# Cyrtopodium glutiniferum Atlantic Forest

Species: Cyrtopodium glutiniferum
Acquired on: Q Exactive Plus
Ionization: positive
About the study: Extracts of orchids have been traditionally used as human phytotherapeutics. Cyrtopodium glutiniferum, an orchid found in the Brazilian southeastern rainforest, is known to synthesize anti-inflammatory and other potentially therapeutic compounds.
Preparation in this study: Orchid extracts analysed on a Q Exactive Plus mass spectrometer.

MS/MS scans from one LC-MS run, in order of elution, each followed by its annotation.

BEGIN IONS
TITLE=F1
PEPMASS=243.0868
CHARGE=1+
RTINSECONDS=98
243.0866 24 precursor
226.1078 24
225.0758 25
207.0659 25 C11H11O4+ (loss of 2 H2O)
193.0498 28 C10H9O4+ (loss of CH6O2)
181.0499 77 C9H9O4+ (loss of C2H6O2)
165.0549 24 C9H9O3+ (loss of C2H6O3)
155.0706 100 C8H11O3+ (loss of C3H4O3)
140.0471 81 C7H8O3+•
137.0601 26 C8H9O2+ (loss of C3H6O4)
END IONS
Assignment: Ion C11H15O6+; neutral C11H14O6, RDBE 5; structure open.

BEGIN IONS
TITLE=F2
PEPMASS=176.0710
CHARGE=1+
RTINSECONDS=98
176.0710 100 precursor
158.0967 42
158.0607 11 C10H8NO+ (loss of H2O)
149.0235 9
148.0760 61 C9H10NO+ (loss of CO)
131.0495 15 C9H7O+ (loss of CH3NO)
130.0656 10 C9H8N+ (loss of CH2O2)
120.0447 9 C7H6NO+ (loss of C3H4O)
119.0735 37 C8H9N+•
91.0549 10 C7H7+ (loss of C3H3NO2)
END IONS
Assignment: The ion is C10H10NO2+. Confidence 0.95.

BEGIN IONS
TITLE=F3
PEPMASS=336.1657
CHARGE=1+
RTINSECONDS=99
336.1649 41 precursor
319.1618 34
318.1560 100 C14H24NO7+ (loss of H2O)
300.1452 60 C14H22NO6+ (loss of 2 H2O)
272.1495 31
194.1179 41 C11H16NO2+ (loss of C3H10O6)
125.0478 47 C6H7NO2+•
123.0445 44 C7H7O2+
86.0970 37 C5H12N+
70.0659 72 C4H8N+
END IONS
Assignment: Ion C14H26NO8+, likely [M+H]+ of C14H25NO8; structure open. Confidence 0.94.

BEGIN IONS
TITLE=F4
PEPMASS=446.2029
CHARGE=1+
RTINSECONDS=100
446.2044 40 precursor
429.1955 24
428.1926 81 C20H30NO9+ (loss of H2O)
267.1428 22
266.1393 100 C14H20NO4+ (loss of C6H12O6)
248.1286 19 C14H18NO3+ (loss of C6H14O7)
134.0968 32 C9H12N+
105.0705 75 C8H9+
85.0291 30 C4H5O2+
69.0343 16 C4H5O+
END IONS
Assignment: The ion is C20H32NO10+. Confidence 0.99.

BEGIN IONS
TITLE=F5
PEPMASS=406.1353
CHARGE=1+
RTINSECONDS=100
195.0437 19
137.0605 22 C8H9O2+
130.0502 13
127.0395 17 C6H7O3+
123.0445 100 C7H7O2+
107.0497 23 C7H7O+
97.0289 15 C5H5O2+
85.0291 15 C4H5O2+
72.0815 16
70.0660 25
END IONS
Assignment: The ion is C16H24NO11+. Class: Organooxygen compounds. Confidence 1.00.

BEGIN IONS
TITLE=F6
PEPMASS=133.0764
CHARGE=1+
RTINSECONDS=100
133.0763 10 precursor
124.0398 6
106.0657 100 C7H8N+ (loss of HCN)
105.0579 11 C7H7N+•
79.0550 41 C6H7+ (loss of C2H2N2)
END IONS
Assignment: Ion C8H9N2+, likely [M+H]+ of C8H8N2; structure open. Confidence 0.96.

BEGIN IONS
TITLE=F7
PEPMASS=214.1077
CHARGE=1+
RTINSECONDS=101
214.1075 48 precursor
197.0991 14
196.0973 100 C10H14NO3+ (loss of H2O)
168.1023 68 C9H14NO2+ (loss of CH2O2)
140.0709 19 C7H10NO2+ (loss of C3H6O2)
137.0711 22
98.0607 15 C5H8NO+ (loss of C5H8O3)
86.0607 36 C4H8NO+ (loss of C6H8O3)
71.0693 15
70.0659 54 C4H8N+ (loss of C6H8O4)
END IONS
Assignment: Ion C10H16NO4+, likely [M+H]+ of C10H15NO4; structure open. Confidence 0.84.

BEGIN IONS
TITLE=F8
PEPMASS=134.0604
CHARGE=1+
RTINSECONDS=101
134.0605 100 precursor
124.0400 5
107.0855 4
107.0691 10
107.0610 9
107.0498 5 C7H7O+ (loss of HCN)
106.0657 92 C7H8N+ (loss of CO)
105.0579 13 C7H7N+•
79.0550 44 C6H7+ (loss of C2HNO)
71.0499 74
END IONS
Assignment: The ion is C8H8NO+. Confidence 1.00.

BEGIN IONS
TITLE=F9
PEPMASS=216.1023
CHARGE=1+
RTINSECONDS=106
216.1027 18 precursor
122.0686 11
121.0653 100 C8H9O+ (loss of C5H5NO)
96.0451 26 C5H6NO+ (loss of C8H8O)
93.0705 7 C7H9+ (loss of C6H5NO2)
END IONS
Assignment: Ion C13H14NO2+, likely [M+H]+ of C13H13NO2; structure open. Confidence 0.79.

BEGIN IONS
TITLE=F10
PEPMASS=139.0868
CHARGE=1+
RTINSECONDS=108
139.0869 100 precursor
122.0606 25 C7H8NO+ (loss of NH3)
121.0764 9 C7H9N2+ (loss of H2O)
121.0403 9
116.9728 7
112.0762 13 C6H10NO+ (loss of HCN)
94.0658 12 C6H8N+ (loss of CH3NO)
71.0499 8 C4H7O+ (loss of C3H4N2)
70.0659 12 C4H8N+ (loss of C3H3NO)
69.0343 15 C4H5O+ (loss of C3H6N2)
END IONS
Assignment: The ion is C7H11N2O+. Confidence 1.00.

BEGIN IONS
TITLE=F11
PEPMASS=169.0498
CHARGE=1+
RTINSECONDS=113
169.0500 50 precursor
152.0710 58
146.9616 17
141.0550 100 C7H9O3+ (loss of CO)
134.0604 14
128.9512 12
126.0316 26 C6H6O3+•
124.0762 17
109.0290 36 C6H5O2+ (loss of C2H4O2)
81.0343 14 C5H5O+ (loss of C3H4O3)
END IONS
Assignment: The ion is C8H9O4+. Possibly formed in the source. Confidence 1.00.

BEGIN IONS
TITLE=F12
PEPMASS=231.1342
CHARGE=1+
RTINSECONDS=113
186.0916 14
147.0767 42 C5H11N2O3+ (loss of C5H8O)
130.0503 100 C5H8NO3+ (loss of C5H11NO)
129.0663 45 C5H9N2O2+ (loss of C5H10O2)
126.0667 36
102.0919 18 C5H12NO+ (loss of C5H7NO3)
85.0291 26 C4H5O2+ (loss of C6H14N2O2)
84.0451 38 C4H6NO+ (loss of C6H13NO3)
83.0611 20 C4H7N2+ (loss of C6H12O4)
57.0708 43 C4H9+ (loss of C6H10N2O4)
END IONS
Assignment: Ion C10H19N2O4+, likely [M+H]+ of C10H18N2O4; structure open. Confidence 0.95.
Structure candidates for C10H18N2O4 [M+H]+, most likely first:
  valerylglutamine, CCCCC(=O)NC(CCC(N)=O)C(=O)O (21%)
  isovalerylglutamine, CC(C)CC(=O)NC(CCC(N)=O)C(=O)O (6%)
  something else (73%)
